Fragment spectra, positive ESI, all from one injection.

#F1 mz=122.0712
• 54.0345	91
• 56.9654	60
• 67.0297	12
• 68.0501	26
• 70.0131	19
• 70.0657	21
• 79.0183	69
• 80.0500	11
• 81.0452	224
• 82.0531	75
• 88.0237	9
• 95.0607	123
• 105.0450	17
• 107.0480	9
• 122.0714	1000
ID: Composition C6H8N3+; not identified further. Confidence 1.00. Retention 1001 s.
Annotated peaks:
  54.0345 C3H4N+ loss of C3H4N2
  67.0297 C3H3N2+ loss of C3H5N
  68.0501 C4H6N+ loss of C2H2N2
  80.0500 C5H6N+ loss of CH2N2
  81.0452 C4H5N2+ loss of C2H3N
  95.0607 C5H7N2+ loss of HCN
  105.0450 C6H5N2+ loss of NH3
  122.0714 precursor

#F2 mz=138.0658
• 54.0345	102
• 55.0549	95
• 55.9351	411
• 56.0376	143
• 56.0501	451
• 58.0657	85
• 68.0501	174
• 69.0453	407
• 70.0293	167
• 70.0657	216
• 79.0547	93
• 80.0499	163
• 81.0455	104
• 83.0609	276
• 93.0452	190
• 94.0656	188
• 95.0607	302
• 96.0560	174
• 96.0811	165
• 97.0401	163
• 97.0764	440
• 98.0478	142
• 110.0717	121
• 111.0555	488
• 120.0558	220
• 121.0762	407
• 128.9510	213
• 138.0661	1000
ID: Composition C6H8N3O+; not identified further. Confidence 0.99. Retention 1002 s.
Annotated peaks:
  54.0345 C3H4N+ loss of C3H4N2O
  55.0549 C4H7+ loss of C2HN3O
  56.0501 C3H6N+ loss of C3H2N2O
  68.0501 C4H6N+ loss of C2H2N2O
  69.0453 C3H5N2+ loss of C3H3NO
  70.0293 C3H4NO+ loss of C3H4N2
  70.0657 C4H8N+ loss of C2N2O
  80.0499 C5H6N+ loss of CH2N2O
  81.0455 C4H5N2+ loss of C2H3NO
  83.0609 C4H7N2+ loss of C2HNO
  93.0452 C5H5N2+ loss of CH3NO
  95.0607 C5H7N2+ loss of HNCO
  96.0560 C4H6N3+ loss of C2H2O
  97.0401 C4H5N2O+ loss of C2H3N
  110.0717 C5H8N3+ loss of CO
  111.0555 C5H7N2O+ loss of HCN
  120.0558 C6H6N3+ loss of H2O
  138.0661 precursor

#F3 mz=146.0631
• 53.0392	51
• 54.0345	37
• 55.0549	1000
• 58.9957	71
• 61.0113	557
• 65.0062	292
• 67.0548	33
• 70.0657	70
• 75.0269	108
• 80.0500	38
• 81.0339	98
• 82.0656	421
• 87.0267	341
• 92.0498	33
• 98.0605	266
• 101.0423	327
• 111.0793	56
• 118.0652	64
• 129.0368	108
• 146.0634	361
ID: Composition C6H12NOS+; not identified further. Confidence 1.00. Retention 1002 s.
Annotated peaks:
  53.0392 C4H5+ loss of C2H7NOS
  55.0549 C4H7+ loss of C2H5NOS
  58.9957 C2H3S+ loss of C4H9NO
  61.0113 C2H5S+ loss of C4H7NO
  65.0062 CH5OS+ loss of C5H7N
  70.0657 C4H8N+ loss of C2H4OS
  75.0269 C3H7S+ loss of C3H5NO
  81.0339 C5H5O+ loss of CH7NS
  82.0656 C5H8N+ loss of CH4OS
  87.0267 C4H7S+ loss of C2H5NO
  98.0605 C5H8NO+ loss of CH4S
  101.0423 C5H9S+ loss of CH3NO
  129.0368 C6H9OS+ loss of NH3
  146.0634 precursor

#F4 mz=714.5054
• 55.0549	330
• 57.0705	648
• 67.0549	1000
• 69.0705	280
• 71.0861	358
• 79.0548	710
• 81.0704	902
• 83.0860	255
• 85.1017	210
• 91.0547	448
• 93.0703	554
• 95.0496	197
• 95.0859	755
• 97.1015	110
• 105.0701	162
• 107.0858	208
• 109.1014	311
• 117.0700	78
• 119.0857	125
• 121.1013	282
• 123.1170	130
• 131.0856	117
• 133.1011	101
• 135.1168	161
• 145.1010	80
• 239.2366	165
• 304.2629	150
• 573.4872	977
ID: Level 3: PE 34:3 | C39H72NO8P | [M+H]+. Only the total of carbons and double bonds is known. Retention 1002 s.
Annotated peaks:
  55.0549 C4H7+
  57.0705 C4H9+
  67.0549 C5H7+
  69.0705 C5H9+
  71.0861 C5H11+
  79.0548 C6H7+
  81.0704 C6H9+
  83.0860 C6H11+
  85.1017 C6H13+
  91.0547 C7H7+
  93.0703 C7H9+
  95.0496 C6H7O+
  95.0859 C7H11+
  97.1015 C7H13+
  105.0701 C8H9+
  107.0858 C8H11+
  109.1014 C8H13+
  117.0700 C9H9+
  119.0857 C9H11+
  121.1013 C9H13+
  123.1170 C9H15+
  131.0856 C10H11+
  133.1011 C10H13+
  135.1168 C10H15+
  145.1010 C11H13+
  573.4872 C37H65O4+

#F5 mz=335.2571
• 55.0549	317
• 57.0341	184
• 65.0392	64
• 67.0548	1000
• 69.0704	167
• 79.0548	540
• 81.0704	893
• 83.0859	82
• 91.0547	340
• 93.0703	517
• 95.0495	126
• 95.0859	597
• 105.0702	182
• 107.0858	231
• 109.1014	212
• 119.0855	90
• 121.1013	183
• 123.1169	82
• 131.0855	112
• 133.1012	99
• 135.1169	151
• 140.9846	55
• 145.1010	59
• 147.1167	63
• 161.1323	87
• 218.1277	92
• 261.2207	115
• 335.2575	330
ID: Composition C21H35O3+; not identified further. Confidence 1.00. Retention 1003 s.
Annotated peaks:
  55.0549 C4H7+
  57.0341 C3H5O+
  65.0392 C5H5+
  67.0548 C5H7+
  69.0704 C5H9+
  79.0548 C6H7+
  81.0704 C6H9+
  83.0859 C6H11+
  91.0547 C7H7+
  93.0703 C7H9+
  95.0495 C6H7O+
  95.0859 C7H11+
  105.0702 C8H9+
  107.0858 C8H11+
  109.1014 C8H13+
  119.0855 C9H11+
  121.1013 C9H13+
  123.1169 C9H15+
  131.0855 C10H11+
  133.1012 C10H13+
  135.1169 C10H15+
  145.1010 C11H13+
  147.1167 C11H15+
  161.1323 C12H17+
  335.2575 precursor

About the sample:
Organism: Arabidopsis thaliana
MS platform: Q Exactive
Study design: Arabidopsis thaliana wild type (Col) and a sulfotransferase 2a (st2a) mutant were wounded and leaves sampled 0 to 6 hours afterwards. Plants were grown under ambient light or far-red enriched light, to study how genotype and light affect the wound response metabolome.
Material: leaves
Treatment: wounding
Extract: methanol-water (1:1)
Genotype: sulfotransferase 2a mutant
Setting: far-red enriched light
Method: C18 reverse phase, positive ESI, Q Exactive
Time: 1 h after wounding
Study: Athaliana WT mutant 0-6h positive mode
Repository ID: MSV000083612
